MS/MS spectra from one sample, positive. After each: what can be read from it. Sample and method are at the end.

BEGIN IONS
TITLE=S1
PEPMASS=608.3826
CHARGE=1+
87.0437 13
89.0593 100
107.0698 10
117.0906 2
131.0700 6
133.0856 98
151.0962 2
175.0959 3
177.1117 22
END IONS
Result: Tentative: HO-PEG13-OH (C26H54O14, [M+NH4]+), OCCOCCOCCOCCOCCOCCOCCOCCOCCOCCOCCOCCOCCO, or a close isomer. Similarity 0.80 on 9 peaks. It comes off at 6.4 min.
Peak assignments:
87.0437 C4H7O2+
89.0593 C4H9O2+
117.0906 C6H13O2+
133.0856 C6H13O3+
177.1117 C8H17O4+

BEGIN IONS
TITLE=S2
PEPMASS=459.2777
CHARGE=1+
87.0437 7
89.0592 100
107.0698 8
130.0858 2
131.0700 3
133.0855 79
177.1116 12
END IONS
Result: C20H42O11, seen as [M+H]+; assigned to decaethylene glycol, OCCOCCOCCOCCOCCOCCOCCOCCOCCOCCO. Likely class: Organooxygen compounds. It comes off at 5.3 min.
Peak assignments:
87.0437 C4H7O2+
89.0592 C4H9O2+
107.0698 C4H11O3+
133.0855 C6H13O3+
177.1116 C8H17O4+
Possible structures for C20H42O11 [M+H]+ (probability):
decaethylene glycol, OCCOCCOCCOCCOCCOCCOCCOCCOCCOCCO (92%)
other (8%)

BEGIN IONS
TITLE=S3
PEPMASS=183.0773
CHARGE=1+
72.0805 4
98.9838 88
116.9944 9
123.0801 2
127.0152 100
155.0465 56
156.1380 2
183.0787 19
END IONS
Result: C6H15O4P, seen as [M+H]+; assigned to Triethyl phosphate, CCOP(=O)(OCC)OCC. Likely class: Organic phosphoric acids and derivatives. It comes off at 7.5 min.
Peak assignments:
98.9838 H4O4P+ (loss of C6H12)
127.0152 C2H8O4P+ (loss of C4H8)
155.0465 C4H12O4P+ (loss of C2H4)
183.0787 C6H16O4P+ (precursor)
Possible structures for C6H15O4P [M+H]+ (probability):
Triethyl phosphate, CCOP(=O)(OCC)OCC (97%)
other (3%)

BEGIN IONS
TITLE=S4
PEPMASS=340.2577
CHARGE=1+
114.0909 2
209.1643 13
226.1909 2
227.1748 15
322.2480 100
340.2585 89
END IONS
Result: Ion formula C18H34N3O3+; adduct and structure open. Likely class: Lactams. It comes off at 4.3 min.
Peak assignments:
209.1643 C12H21N2O+
227.1748 C12H23N2O2+
322.2480 C18H32N3O2+ (loss of H2O)
340.2585 C18H34N3O3+ (precursor)

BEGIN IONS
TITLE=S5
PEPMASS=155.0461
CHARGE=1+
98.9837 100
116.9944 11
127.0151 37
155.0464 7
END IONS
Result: Ion formula C4H12O4P+; adduct and structure open. Likely class: Organic phosphoric acids and derivatives. May be an in-source fragment. It comes off at 6.9 min.
Peak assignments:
98.9837 H4O4P+ (loss of C4H8)
127.0151 C2H8O4P+ (loss of C2H4)
155.0464 C4H12O4P+ (precursor)

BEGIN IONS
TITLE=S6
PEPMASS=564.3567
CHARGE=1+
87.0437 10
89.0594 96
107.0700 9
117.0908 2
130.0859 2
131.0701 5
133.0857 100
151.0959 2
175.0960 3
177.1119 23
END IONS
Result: [M+NH4]+ of C24H50O13. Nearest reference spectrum dodecaethylene glycol, OCCOCCOCCOCCOCCOCCOCCOCCOCCOCCOCCOCCO; the fit is partial, so an isomer is as likely. Belongs to Organooxygen compounds. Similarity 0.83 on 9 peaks. It comes off at 6.2 min.
Peak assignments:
87.0437 C4H7O2+
89.0594 C4H9O2+
117.0908 C6H13O2+
131.0701 C6H11O3+
133.0857 C6H13O3+
175.0960 C8H15O4+
177.1119 C8H17O4+

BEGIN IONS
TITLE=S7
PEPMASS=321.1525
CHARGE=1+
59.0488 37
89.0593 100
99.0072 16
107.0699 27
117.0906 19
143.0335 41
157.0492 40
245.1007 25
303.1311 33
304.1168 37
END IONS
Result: Ion C14H25O8+, likely [M+H]+ of C14H24O8; structure open. It comes off at 5.4 min.
Peak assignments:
59.0488 C3H7O+
89.0593 C4H9O2+
99.0072 C4H3O3+
107.0699 C4H11O3+
117.0906 C6H13O2+
143.0335 C6H7O4+
157.0492 C7H9O4+
245.1007 C11H17O6+ (loss of C3H8O2)

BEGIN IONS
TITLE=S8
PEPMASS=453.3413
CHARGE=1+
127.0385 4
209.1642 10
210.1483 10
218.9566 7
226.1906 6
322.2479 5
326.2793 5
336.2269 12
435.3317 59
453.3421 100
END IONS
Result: Ion C24H45N4O4+, likely [M+H]+ of C24H44N4O4; structure open. Likely class: Lactams. It comes off at 6.6 min.
Peak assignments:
127.0385 C6H7O3+
209.1642 C12H21N2O+
210.1483 C12H20NO2+
226.1906 C12H24N3O+
322.2479 C18H32N3O2+
326.2793 C18H36N3O2+
336.2269 C18H30N3O3+
435.3317 C24H43N4O3+ (loss of H2O)
453.3421 C24H45N4O4+ (precursor)
Possible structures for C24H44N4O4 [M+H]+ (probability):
O=C1CCCCC(=O)NCCCCCCNC(=O)CCCCC(=O)NCCCCCCN1 (45%)
other (55%)

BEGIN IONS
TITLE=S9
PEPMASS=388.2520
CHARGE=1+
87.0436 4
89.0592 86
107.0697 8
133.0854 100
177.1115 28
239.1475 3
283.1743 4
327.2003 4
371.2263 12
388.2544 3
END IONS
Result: C16H34O9, seen as [M+NH4]+; assigned to Octaethylene glycol, OCCOCCOCCOCCOCCOCCOCCOCCO. Likely class: Organooxygen compounds. It comes off at 4.0 min.
Peak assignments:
89.0592 C4H9O2+
107.0697 C4H11O3+
133.0854 C6H13O3+
177.1115 C8H17O4+
327.2003 C14H31O8+ (loss of C2H7NO)
371.2263 C16H35O9+ (loss of NH3)
388.2544 C16H38NO9+ (precursor)
Possible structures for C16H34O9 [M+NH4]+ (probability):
Octaethylene glycol, OCCOCCOCCOCCOCCOCCOCCOCCO (90%)
other (10%)

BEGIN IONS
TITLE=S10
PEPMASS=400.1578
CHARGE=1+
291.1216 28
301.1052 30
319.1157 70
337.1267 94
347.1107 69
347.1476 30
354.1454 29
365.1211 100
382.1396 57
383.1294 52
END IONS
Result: Ion formula C18H26NO9+; adduct and structure open. It comes off at 4.9 min.
Peak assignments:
291.1216 C16H19O5+
301.1052 C17H17O5+ (loss of CH9NO4)
319.1157 C17H19O6+ (loss of CH7NO3)
337.1267 C17H21O7+ (loss of CH5NO2)
347.1107 C18H19O7+ (loss of 2 H2O + NH3)
365.1211 C18H21O8+ (loss of H2O + NH3)

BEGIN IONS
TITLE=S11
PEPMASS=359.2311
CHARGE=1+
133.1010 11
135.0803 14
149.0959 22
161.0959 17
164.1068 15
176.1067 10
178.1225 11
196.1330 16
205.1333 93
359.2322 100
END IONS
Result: Ion formula C21H31N2O3+; adduct and structure open. It comes off at 6.5 min.
Peak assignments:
133.1010 C10H13+
135.0803 C9H11O+
149.0959 C10H13O+
161.0959 C11H13O+
164.1068 C10H14NO+
176.1067 C11H14NO+
178.1225 C11H16NO+
196.1330 C11H18NO2+
205.1333 C12H17N2O+
359.2322 C21H31N2O3+ (precursor)

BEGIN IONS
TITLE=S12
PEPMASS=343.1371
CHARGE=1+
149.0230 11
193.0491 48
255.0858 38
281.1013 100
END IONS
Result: Ion C16H23O8+, likely [M+H]+ of C16H22O8; structure open. Likely class: Benzene and substituted derivatives. It comes off at 7.4 min.
Peak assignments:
149.0230 C8H5O3+
193.0491 C10H9O4+
255.0858 C12H15O6+ (loss of C4H8O2)
281.1013 C14H17O6+ (loss of C2H6O2)
Possible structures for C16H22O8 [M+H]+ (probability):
bis[2-(2-hydroxyethoxy)ethyl] benzene-1,3-dicarboxylate, O=C(OCCOCCO)c1cccc(C(=O)OCCOCCO)c1 (11%)
bis[2-(2-hydroxyethoxy)ethyl] benzene-1,4-dicarboxylate, O=C(OCCOCCO)c1ccc(C(=O)OCCOCCO)cc1 (10%)
other (79%)

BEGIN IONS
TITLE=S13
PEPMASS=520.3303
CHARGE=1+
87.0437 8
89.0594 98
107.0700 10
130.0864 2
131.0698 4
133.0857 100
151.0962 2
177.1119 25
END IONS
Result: [M+NH4]+ of undecaethylene glycol (C22H46O12); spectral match. OCCOCCOCCOCCOCCOCCOCCOCCOCCOCCOCCO. (Organooxygen compounds). It comes off at 6.2 min.
Peak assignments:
87.0437 C4H7O2+
89.0594 C4H9O2+
131.0698 C6H11O3+
133.0857 C6H13O3+
177.1119 C8H17O4+

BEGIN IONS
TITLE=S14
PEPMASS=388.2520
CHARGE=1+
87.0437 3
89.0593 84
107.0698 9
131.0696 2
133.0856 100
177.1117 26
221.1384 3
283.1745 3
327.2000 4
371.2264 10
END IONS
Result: C16H34O9, seen as [M+NH4]+; assigned to Octaethylene glycol, OCCOCCOCCOCCOCCOCCOCCOCCO. Likely class: Organooxygen compounds. It comes off at 4.4 min.
Peak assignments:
89.0593 C4H9O2+
107.0698 C4H11O3+
133.0856 C6H13O3+
177.1117 C8H17O4+
371.2264 C16H35O9+ (loss of NH3)
Possible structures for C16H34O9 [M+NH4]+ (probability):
Octaethylene glycol, OCCOCCOCCOCCOCCOCCOCCOCCO (90%)
other (10%)

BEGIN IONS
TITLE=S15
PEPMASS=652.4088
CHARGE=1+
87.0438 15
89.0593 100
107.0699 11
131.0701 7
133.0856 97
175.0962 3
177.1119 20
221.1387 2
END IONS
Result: [M+NH4]+ of C28H58O15. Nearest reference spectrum HO-PEG14-OH, OCCOCCOCCOCCOCCOCCOCCOCCOCCOCCOCCOCCOCCOCCO; the fit is partial, so an isomer is as likely. It comes off at 7.2 min.
Peak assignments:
87.0438 C4H7O2+
89.0593 C4H9O2+
131.0701 C6H11O3+
133.0856 C6H13O3+
175.0962 C8H15O4+
177.1119 C8H17O4+

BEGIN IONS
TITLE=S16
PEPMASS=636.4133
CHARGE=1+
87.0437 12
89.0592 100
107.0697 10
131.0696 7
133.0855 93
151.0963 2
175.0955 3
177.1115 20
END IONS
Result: Ion C28H62NO14+, likely [M+NH4]+ of C28H58O14; structure open. Likely class: Organooxygen compounds. It comes off at 6.6 min.
Peak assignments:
87.0437 C4H7O2+
89.0592 C4H9O2+
107.0697 C4H11O3+
131.0696 C6H11O3+
133.0855 C6H13O3+
177.1115 C8H17O4+
Possible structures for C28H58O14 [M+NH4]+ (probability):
CCOCCOCCOCCOCCOCCOCCOCCOCCOCCOCCOCCOCCOCCO (19%)
OCCOCCOCCOCCOCCOCCOCCCCOCCOCCOCCOCCOCCOCCO (in silico) (13%)
other (68%)

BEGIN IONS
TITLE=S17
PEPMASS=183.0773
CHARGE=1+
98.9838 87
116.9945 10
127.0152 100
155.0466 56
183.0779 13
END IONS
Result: C6H15O4P, seen as [M+H]+; assigned to Triethyl phosphate, CCOP(=O)(OCC)OCC. Likely class: Organic phosphoric acids and derivatives. It comes off at 7.0 min.
Peak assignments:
98.9838 H4O4P+ (loss of C6H12)
127.0152 C2H8O4P+ (loss of C4H8)
155.0466 C4H12O4P+ (loss of C2H4)
183.0779 C6H16O4P+ (precursor)
Possible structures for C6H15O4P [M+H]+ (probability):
Triethyl phosphate, CCOP(=O)(OCC)OCC (97%)
other (3%)

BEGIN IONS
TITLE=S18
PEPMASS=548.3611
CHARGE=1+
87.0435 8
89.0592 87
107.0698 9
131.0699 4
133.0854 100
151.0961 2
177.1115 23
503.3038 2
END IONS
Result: Ion C24H54NO12+, likely [M+NH4]+ of C24H50O12; structure open. Likely class: Organooxygen compounds. It comes off at 5.6 min.
Peak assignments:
87.0435 C4H7O2+
89.0592 C4H9O2+
107.0698 C4H11O3+
131.0699 C6H11O3+
133.0854 C6H13O3+
177.1115 C8H17O4+
Possible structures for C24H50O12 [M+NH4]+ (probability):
CCOCCOCCOCCOCCOCCOCCOCCOCCOCCOCCOCCO (in silico) (13%)
other (87%)

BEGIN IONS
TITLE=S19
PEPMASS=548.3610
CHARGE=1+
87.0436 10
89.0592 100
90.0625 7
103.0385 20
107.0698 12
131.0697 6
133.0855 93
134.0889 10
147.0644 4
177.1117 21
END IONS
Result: Ion C24H54NO12+, likely [M+NH4]+ of C24H50O12; structure open. Likely class: Organooxygen compounds. It comes off at 6.0 min.
Peak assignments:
87.0436 C4H7O2+
89.0592 C4H9O2+
103.0385 C4H7O3+
107.0698 C4H11O3+
131.0697 C6H11O3+
133.0855 C6H13O3+
177.1117 C8H17O4+
Possible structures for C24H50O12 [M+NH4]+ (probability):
CCOCCOCCOCCOCCOCCOCCOCCOCCOCCOCCOCCO (in silico) (13%)
other (87%)

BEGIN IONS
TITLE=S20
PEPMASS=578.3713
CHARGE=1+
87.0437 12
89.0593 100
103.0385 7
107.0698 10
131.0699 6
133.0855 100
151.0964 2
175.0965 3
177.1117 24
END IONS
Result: Ion C25H56NO13+, likely [M+NH4]+ of C25H52O13; structure open. Likely class: Organooxygen compounds. It comes off at 6.2 min.
Peak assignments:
87.0437 C4H7O2+
89.0593 C4H9O2+
103.0385 C4H7O3+
107.0698 C4H11O3+
131.0699 C6H11O3+
133.0855 C6H13O3+
177.1117 C8H17O4+
Possible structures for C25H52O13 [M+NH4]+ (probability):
COCCOCCOCCOCCOCCOCCOCCOCCOCCOCCOCCOCCO (30%)
CC(O)COCCOCCOCCOCCOCCOCCOCCOCCOCCOCCOCCO (13%)
OCCCOCCOCCOCCOCCOCCOCCOCCOCCOCCOCCOCCO (in silico) (4%)
other (53%)

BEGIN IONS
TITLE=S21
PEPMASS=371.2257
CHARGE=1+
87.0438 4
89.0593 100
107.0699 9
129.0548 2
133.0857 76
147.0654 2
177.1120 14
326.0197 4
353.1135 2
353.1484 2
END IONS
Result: C16H34O9, seen as [M+H]+; assigned to Octaethylene glycol, OCCOCCOCCOCCOCCOCCOCCOCCO. Likely class: Organooxygen compounds. It comes off at 4.8 min.
Peak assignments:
87.0438 C4H7O2+
89.0593 C4H9O2+
107.0699 C4H11O3+
133.0857 C6H13O3+
177.1120 C8H17O4+
Possible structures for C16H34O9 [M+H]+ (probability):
Octaethylene glycol, OCCOCCOCCOCCOCCOCCOCCOCCO (92%)
other (8%)

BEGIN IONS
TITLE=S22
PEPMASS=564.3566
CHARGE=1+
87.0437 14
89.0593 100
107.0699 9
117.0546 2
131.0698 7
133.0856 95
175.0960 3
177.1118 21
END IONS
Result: C24H50O13, [M+NH4]+: dodecaethylene glycol or an isomer (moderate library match). OCCOCCOCCOCCOCCOCCOCCOCCOCCOCCOCCOCCO. Compound class: Organic oxygen compounds / Organooxygen compounds. It comes off at 6.8 min.
Peak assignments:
87.0437 C4H7O2+
89.0593 C4H9O2+
131.0698 C6H11O3+
133.0856 C6H13O3+
175.0960 C8H15O4+
177.1118 C8H17O4+

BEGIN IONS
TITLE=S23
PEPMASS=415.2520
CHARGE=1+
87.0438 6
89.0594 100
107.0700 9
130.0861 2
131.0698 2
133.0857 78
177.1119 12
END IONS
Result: C18H38O10, seen as [M+H]+; assigned to Nonaethylene glycol, OCCOCCOCCOCCOCCOCCOCCOCCOCCO. Likely class: Organooxygen compounds. It comes off at 4.7 min.
Peak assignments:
87.0438 C4H7O2+
89.0594 C4H9O2+
107.0700 C4H11O3+
133.0857 C6H13O3+
177.1119 C8H17O4+
Possible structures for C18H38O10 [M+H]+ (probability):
Nonaethylene glycol, OCCOCCOCCOCCOCCOCCOCCOCCOCCO (92%)
other (8%)

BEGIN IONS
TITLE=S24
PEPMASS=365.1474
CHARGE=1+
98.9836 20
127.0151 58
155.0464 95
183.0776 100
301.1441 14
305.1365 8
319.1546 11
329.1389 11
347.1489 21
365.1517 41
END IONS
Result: Ion formula C12H31O8P2+; adduct and structure open. Likely class: Organic phosphoric acids and derivatives. It comes off at 6.9 min.
Peak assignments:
98.9836 H4O4P+
127.0151 C2H8O4P+
155.0464 C4H12O4P+
183.0776 C6H16O4P+
365.1517 C12H31O8P2+ (precursor)

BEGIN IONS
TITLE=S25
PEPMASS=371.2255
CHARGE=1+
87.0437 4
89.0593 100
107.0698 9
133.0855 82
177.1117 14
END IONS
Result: C16H34O9, seen as [M+H]+; assigned to Octaethylene glycol, OCCOCCOCCOCCOCCOCCOCCOCCO. Likely class: Organooxygen compounds. It comes off at 4.4 min.
Peak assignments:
89.0593 C4H9O2+
107.0698 C4H11O3+
133.0855 C6H13O3+
177.1117 C8H17O4+
Possible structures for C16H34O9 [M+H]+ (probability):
Octaethylene glycol, OCCOCCOCCOCCOCCOCCOCCOCCO (92%)
other (8%)

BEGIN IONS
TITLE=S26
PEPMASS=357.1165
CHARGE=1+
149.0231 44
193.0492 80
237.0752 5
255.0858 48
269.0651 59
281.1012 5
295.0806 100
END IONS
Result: Ion C16H21O9+, likely [M+H]+ of C16H20O9; structure open. Likely class: Benzene and substituted derivatives. It comes off at 7.6 min.
Peak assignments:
149.0231 C8H5O3+
193.0492 C10H9O4+
237.0752 C12H13O5+
255.0858 C12H15O6+
269.0651 C12H13O7+ (loss of C4H8O2)
281.1012 C14H17O6+ (loss of C2H4O3)
295.0806 C14H15O7+ (loss of C2H6O2)

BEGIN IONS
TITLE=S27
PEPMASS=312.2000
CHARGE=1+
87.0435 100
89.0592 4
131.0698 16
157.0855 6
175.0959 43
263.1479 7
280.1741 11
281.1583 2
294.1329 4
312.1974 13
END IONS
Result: Ion C13H30NO7+, likely [M+NH4]+ of C13H26O7; structure open. Likely class: Organooxygen compounds. It comes off at 5.0 min.
Peak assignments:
87.0435 C4H7O2+
131.0698 C6H11O3+
157.0855 C8H13O3+
263.1479 C12H23O6+ (loss of CH7NO)
280.1741 C12H26NO6+ (loss of CH4O)
312.1974 C13H30NO7+ (precursor)
Possible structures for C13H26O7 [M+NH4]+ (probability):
COCCOCCOCCOCCOCCOC(C)=O (18%)
2-methoxy-1,4,7,10,13,16-hexaoxacyclooctadecane, COC1COCCOCCOCCOCCOCCO1 (7%)
COCCOCCOCCOCCOCCOCC=O (3%)
other (72%)

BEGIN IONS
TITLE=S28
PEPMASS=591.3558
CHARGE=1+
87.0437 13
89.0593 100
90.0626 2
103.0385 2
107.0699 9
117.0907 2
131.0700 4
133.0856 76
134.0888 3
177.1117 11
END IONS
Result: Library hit: HO-PEG13-OH; C26H54O14; [M+H]+; OCCOCCOCCOCCOCCOCCOCCOCCOCCOCCOCCOCCOCCO. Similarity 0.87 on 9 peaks. It comes off at 6.5 min.
Peak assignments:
87.0437 C4H7O2+
89.0593 C4H9O2+
117.0907 C6H13O2+
131.0700 C6H11O3+
133.0856 C6H13O3+
177.1117 C8H17O4+

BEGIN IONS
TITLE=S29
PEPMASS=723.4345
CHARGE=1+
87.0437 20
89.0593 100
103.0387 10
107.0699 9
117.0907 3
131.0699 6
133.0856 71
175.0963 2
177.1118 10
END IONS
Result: C32H66O17, seen as [M+H]+; assigned to HO-PEG16-OH, OCCOCCOCCOCCOCCOCCOCCOCCOCCOCCOCCOCCOCCOCCOCCOCCO. Likely class: Organooxygen compounds. It comes off at 7.6 min.
Peak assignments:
87.0437 C4H7O2+
89.0593 C4H9O2+
103.0387 C4H7O3+
107.0699 C4H11O3+
131.0699 C6H11O3+
133.0856 C6H13O3+
177.1118 C8H17O4+
Possible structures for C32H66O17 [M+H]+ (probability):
HO-PEG16-OH, OCCOCCOCCOCCOCCOCCOCCOCCOCCOCCOCCOCCOCCOCCOCCOCCO (95%)
other (5%)

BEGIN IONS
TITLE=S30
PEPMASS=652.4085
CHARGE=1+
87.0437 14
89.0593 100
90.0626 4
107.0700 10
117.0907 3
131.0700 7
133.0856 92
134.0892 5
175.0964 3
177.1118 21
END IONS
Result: [M+NH4]+ of C28H58O15. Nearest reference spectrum HO-PEG14-OH, OCCOCCOCCOCCOCCOCCOCCOCCOCCOCCOCCOCCOCCOCCO; the fit is partial, so an isomer is as likely. It comes off at 6.7 min.
Peak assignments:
87.0437 C4H7O2+
89.0593 C4H9O2+
117.0907 C6H13O2+
131.0700 C6H11O3+
133.0856 C6H13O3+
175.0964 C8H15O4+
177.1118 C8H17O4+

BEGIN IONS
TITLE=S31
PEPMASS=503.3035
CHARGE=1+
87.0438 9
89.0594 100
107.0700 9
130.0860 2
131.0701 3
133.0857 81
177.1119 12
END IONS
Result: Neutral formula C22H46O12 ([M+H]+); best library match undecaethylene glycol, SMILES OCCOCCOCCOCCOCCOCCOCCOCCOCCOCCOCCO. Belongs to Organic oxygen compounds > Organooxygen compounds. It comes off at 5.8 min.
Peak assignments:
87.0438 C4H7O2+
89.0594 C4H9O2+
107.0700 C4H11O3+
131.0701 C6H11O3+
133.0857 C6H13O3+
177.1119 C8H17O4+

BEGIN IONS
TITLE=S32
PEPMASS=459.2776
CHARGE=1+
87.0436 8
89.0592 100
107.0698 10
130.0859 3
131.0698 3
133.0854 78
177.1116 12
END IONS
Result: C20H42O11, seen as [M+H]+; assigned to decaethylene glycol, OCCOCCOCCOCCOCCOCCOCCOCCOCCOCCO. Likely class: Organooxygen compounds. It comes off at 5.6 min.
Peak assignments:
87.0436 C4H7O2+
89.0592 C4H9O2+
107.0698 C4H11O3+
133.0854 C6H13O3+
177.1116 C8H17O4+
Possible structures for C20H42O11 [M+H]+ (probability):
decaethylene glycol, OCCOCCOCCOCCOCCOCCOCCOCCOCCOCCO (92%)
other (8%)

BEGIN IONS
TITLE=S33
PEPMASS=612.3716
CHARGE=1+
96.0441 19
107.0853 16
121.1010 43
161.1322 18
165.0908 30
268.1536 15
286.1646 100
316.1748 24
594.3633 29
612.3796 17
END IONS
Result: Ion formula C32H54NO10+; adduct and structure open. It comes off at 7.4 min.
Peak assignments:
96.0441 C5H6NO+
107.0853 C8H11+
121.1010 C9H13+
161.1322 C12H17+
165.0908 C10H13O2+
268.1536 C14H22NO4+
286.1646 C14H24NO5+
316.1748 C15H26NO6+
594.3633 C32H52NO9+ (loss of H2O)

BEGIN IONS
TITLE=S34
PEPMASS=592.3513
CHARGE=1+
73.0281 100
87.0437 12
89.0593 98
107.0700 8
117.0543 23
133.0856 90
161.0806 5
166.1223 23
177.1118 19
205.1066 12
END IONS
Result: Ion formula C25H54NO14+; adduct and structure open. Likely class: Carboxylic acids and derivatives. It comes off at 7.4 min.
Peak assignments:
73.0281 C3H5O2+
87.0437 C4H7O2+
89.0593 C4H9O2+
107.0700 C4H11O3+
117.0543 C5H9O3+
133.0856 C6H13O3+
161.0806 C7H13O4+
166.1223 C10H16NO+
177.1118 C8H17O4+
205.1066 C9H17O5+

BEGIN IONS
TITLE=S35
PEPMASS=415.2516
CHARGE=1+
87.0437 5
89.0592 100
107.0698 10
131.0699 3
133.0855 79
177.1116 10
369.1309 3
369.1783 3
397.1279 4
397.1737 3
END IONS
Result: C18H38O10, seen as [M+H]+; assigned to Nonaethylene glycol, OCCOCCOCCOCCOCCOCCOCCOCCOCCO. Likely class: Organooxygen compounds. It comes off at 5.4 min.
Peak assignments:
87.0437 C4H7O2+
89.0592 C4H9O2+
107.0698 C4H11O3+
133.0855 C6H13O3+
177.1116 C8H17O4+
Possible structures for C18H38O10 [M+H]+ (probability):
Nonaethylene glycol, OCCOCCOCCOCCOCCOCCOCCOCCOCCO (91%)
other (9%)

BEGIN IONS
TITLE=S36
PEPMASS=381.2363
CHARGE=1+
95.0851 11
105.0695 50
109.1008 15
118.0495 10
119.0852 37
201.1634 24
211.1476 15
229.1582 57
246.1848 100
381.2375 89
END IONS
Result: Formula C20H32N2O5 ([M+H]+), rings plus double bonds: 6. No structure assigned. It comes off at 7.5 min.
Peak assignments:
95.0851 C7H11+
105.0695 C8H9+
109.1008 C8H13+
118.0495 C4H8NO3+
119.0852 C9H11+
201.1634 C15H21+
229.1582 C16H21O+
246.1848 C16H24NO+
381.2375 C20H33N2O5+ (precursor)

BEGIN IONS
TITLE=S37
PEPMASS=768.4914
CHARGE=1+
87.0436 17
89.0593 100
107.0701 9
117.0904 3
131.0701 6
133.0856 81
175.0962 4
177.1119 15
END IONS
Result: Ion C34H74NO17+, likely [M+NH4]+ of C34H70O17; structure open. Likely class: Organooxygen compounds. It comes off at 7.5 min.
Peak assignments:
87.0436 C4H7O2+
89.0593 C4H9O2+
107.0701 C4H11O3+
131.0701 C6H11O3+
133.0856 C6H13O3+
175.0962 C8H15O4+
177.1119 C8H17O4+
Possible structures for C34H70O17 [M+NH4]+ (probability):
CCC(CO)(COCCOCCOCCOCCOCCOCCOCCO)COCCOCCOCCOCCOCCOCCOCCO (in silico) (7%)
CCC(COCCOCCOCCOCCO)(COCCOCCOCCOCCOCCO)COCCOCCOCCOCCOCCO (in silico) (4%)
other (89%)

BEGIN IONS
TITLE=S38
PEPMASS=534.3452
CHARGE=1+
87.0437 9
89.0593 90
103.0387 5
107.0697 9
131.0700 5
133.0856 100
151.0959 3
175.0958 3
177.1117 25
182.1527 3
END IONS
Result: Ion C23H52NO12+, likely [M+NH4]+ of C23H48O12; structure open. It comes off at 5.7 min.
Peak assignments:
87.0437 C4H7O2+
89.0593 C4H9O2+
103.0387 C4H7O3+
107.0697 C4H11O3+
131.0700 C6H11O3+
133.0856 C6H13O3+
177.1117 C8H17O4+
Possible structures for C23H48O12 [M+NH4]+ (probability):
COCCOCCOCCOCCOCCOCCOCCOCCOCCOCCOCCO (17%)
CC(O)COCCOCCOCCOCCOCCOCCOCCOCCOCCOCCO (8%)
other (75%)

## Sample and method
Source given for the study: environmental samples
Mass spectrometer: LTQ Orbitrap Elite
Study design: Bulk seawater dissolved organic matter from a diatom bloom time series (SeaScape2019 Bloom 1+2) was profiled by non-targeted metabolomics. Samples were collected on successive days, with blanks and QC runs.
Material: bulk seawater dissolved organic matter
Extract: solid phase extraction, PPL 200 mg
Study: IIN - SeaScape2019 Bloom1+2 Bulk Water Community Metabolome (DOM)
